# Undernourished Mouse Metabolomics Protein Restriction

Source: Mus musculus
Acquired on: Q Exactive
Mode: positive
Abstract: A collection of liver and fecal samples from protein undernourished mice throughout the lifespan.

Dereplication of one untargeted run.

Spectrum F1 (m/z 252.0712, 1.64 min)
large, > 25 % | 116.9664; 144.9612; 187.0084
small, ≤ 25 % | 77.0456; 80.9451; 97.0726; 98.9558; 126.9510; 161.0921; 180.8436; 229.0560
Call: Unassigned.

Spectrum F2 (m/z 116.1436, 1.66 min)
large, > 25 % | 74.0966 [C4H12N+ (loss of C3H6)]; 116.1436 [C7H18N+ (precursor)]
small, ≤ 25 % | 55.0547 [C4H7+ (loss of C3H11N)]; 56.9353; 57.0703 [C4H9+ (loss of C3H9N)]; 57.9351; 70.0653; 74.0239; 74.9378; 80.9453; 81.0700; 88.0759; 92.9484; 98.0968
Call: Ion C7H18N+, likely [M+H]+ of C7H17N; structure open. Class: Organonitrogen compounds. Estimated probability 0.96.
Ranked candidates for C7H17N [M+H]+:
  0.05 N-methyl-N-propan-2-ylpropan-2-amine, CC(C)N(C)C(C)C
  0.05 CCCN(CC)CC
  0.04 N,N-diethylpropan-2-amine, CCN(CC)C(C)C
  0.86 something else

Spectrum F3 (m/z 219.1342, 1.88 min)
large, > 25 % | 60.0446 [C2H6NO+ (loss of C7H13NO3)]; 86.0964 [C5H12N+ (loss of C4H7NO4)]; 132.1020 [C6H14NO2+ (loss of C3H5NO2)]; 173.1285 [C8H17N2O2+ (loss of CH2O2)]
small, ≤ 25 % | 69.0699; 87.0553 [C3H7N2O+ (loss of C6H12O3)]; 128.1072 [C7H14NO+ (loss of C2H5NO3)]; 201.1236 [C9H17N2O3+ (loss of H2O)]; 203.1430; 219.1344 [C9H19N2O4+ (precursor)]
Call: Level 2: Serylleucine | C9H18N2O4 | [M+H]+ | CC(C)CC(NC(=O)C(N)CO)C(=O)O A positional isomer or stereoisomer could give the same spectrum. Belongs to Organic acids and derivatives / Carboxylic acids and derivatives.

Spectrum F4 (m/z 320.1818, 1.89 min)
large, > 25 % | 86.0965 [C5H12N+]; 173.1288 [C8H17N2O2+ (loss of C5H9NO4)]; 201.1233 [C9H17N2O3+ (loss of C4H9NO3)]
small, ≤ 25 % | 60.0446 [C2H6NO+]; 84.9124; 87.0553 [C3H7N2O+]; 120.0655 [C4H10NO3+]; 128.1074 [C7H14NO+ (loss of C6H12N2O5)]; 131.0397; 198.7942; 302.1721 [C13H24N3O5+ (loss of H2O)]
Call: Ion C13H26N3O6+, likely [M+H]+ of C13H25N3O6; structure open. Class: Polypeptides. Estimated probability 0.99.
Ranked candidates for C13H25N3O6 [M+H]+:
  0.43 Ser-Ile-Thr, CCC(C)C(NC(=O)C(N)CO)C(=O)NC(C(=O)O)C(C)O
  0.07 Ser-Leu-Thr, CC(C)CC(NC(=O)C(N)CO)C(=O)NC(C(=O)O)C(C)O
  0.50 something else

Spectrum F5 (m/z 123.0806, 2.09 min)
large, > 25 % | 123.0805 [C8H11O+ (precursor)]
small, ≤ 25 % | 67.0543 [C5H7+ (loss of C3H4O)]; 68.0492; 79.0542 [C6H7+ (loss of C2H4O)]; 81.0699 [C6H9+ (loss of C2H2O)]; 95.0492 [C6H7O+ (loss of C2H4)]; 95.0853 [C7H11+ (loss of CO)]; 96.0444
Call: Ion C8H11O+, likely [M+H]+ of C8H10O; structure open. Estimated probability 0.95.
Ranked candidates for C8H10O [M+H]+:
  0.33 4-Ethylphenol, CCc1ccc(O)cc1
  0.05 2-Ethylphenol, CCc1ccccc1O
  0.05 3-Ethylphenol, CCc1cccc(O)c1
  0.57 something else

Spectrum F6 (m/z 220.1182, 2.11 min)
large, > 25 % | 60.0445; 90.0549 [C3H8NO2+ (loss of C6H10O3)]; 202.1075 [C9H16NO4+ (loss of H2O)]; 220.1178 [C9H18NO5+ (precursor)]
small, ≤ 25 % | 57.0700 [C4H9+ (loss of C5H9NO5)]; 72.0443 [C3H6NO+ (loss of C6H12O4)]; 85.0647 [C5H9O+ (loss of C4H9NO4)]; 86.0965 [C5H12N+ (loss of C4H6O5)]; 95.0490 [C6H7O+ (loss of C3H11NO4)]; 98.0238 [C4H4NO2+ (loss of C5H14O3)]; 116.0343 [C4H6NO3+ (loss of C5H12O2)]; 124.0758 [C7H10NO+ (loss of C2H8O4)]; 174.1323; 184.0966 [C9H14NO3+ (loss of 2 H2O)]
Call: Level 3: C9H17NO5 | [M+H]+ | pantothenic acid or isomer | CC(C)(CO)C(O)C(=O)NCCC(=O)O. Compound class: Organic oxygen compounds / Organooxygen compounds.

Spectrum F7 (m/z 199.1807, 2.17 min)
large, > 25 % | 74.0964 [C4H12N+ (loss of C7H11NO)]; 128.9506; 199.1808 [C11H23N2O+ (precursor)]
small, ≤ 25 % | 55.0545 [C4H7+ (loss of C7H16N2O)]; 55.9346; 67.0543 [C5H7+ (loss of C6H16N2O)]; 69.0701 [C5H9+ (loss of C6H14N2O)]; 72.0445 [C3H6NO+ (loss of C8H17N)]; 81.0695 [C6H9+ (loss of C5H14N2O)]; 83.0855 [C6H11+ (loss of C5H12N2O)]; 100.0756 [C5H10NO+ (loss of C6H13N)]; 135.9453; 146.9614; 153.9566
Call: Ion C11H23N2O+, likely [M+H]+ of C11H22N2O; structure open. Class: Organic carbonic acids and derivatives. Estimated probability 0.93.
Ranked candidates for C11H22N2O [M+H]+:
  0.45 3-cyclohexyl-1,1-diethylurea, CCN(CC)C(=O)NC1CCCCC1
  0.55 something else

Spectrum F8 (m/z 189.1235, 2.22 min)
large, > 25 % | 86.0964 [C5H12N+ (loss of C3H5NO3)]; 132.1019 [C6H14NO2+ (loss of C2H3NO)]; 143.1179 [C7H15N2O+ (loss of CH2O2)]
small, ≤ 25 % | 69.0699; 75.0552 [C2H7N2O+ (loss of C6H10O2)]; 189.1236 [C8H17N2O3+ (precursor)]
Call: Ion C8H17N2O3+, likely [M+H]+ of C8H16N2O3; structure open. Class: Carboxylic acids and derivatives. Estimated probability 0.98.
Ranked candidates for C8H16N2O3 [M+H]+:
  0.16 Gly-Ile, CCC(C)C(NC(=O)CN)C(=O)O
  0.12 Gly-Leu, CC(C)CC(NC(=O)CN)C(=O)O
  0.72 something else
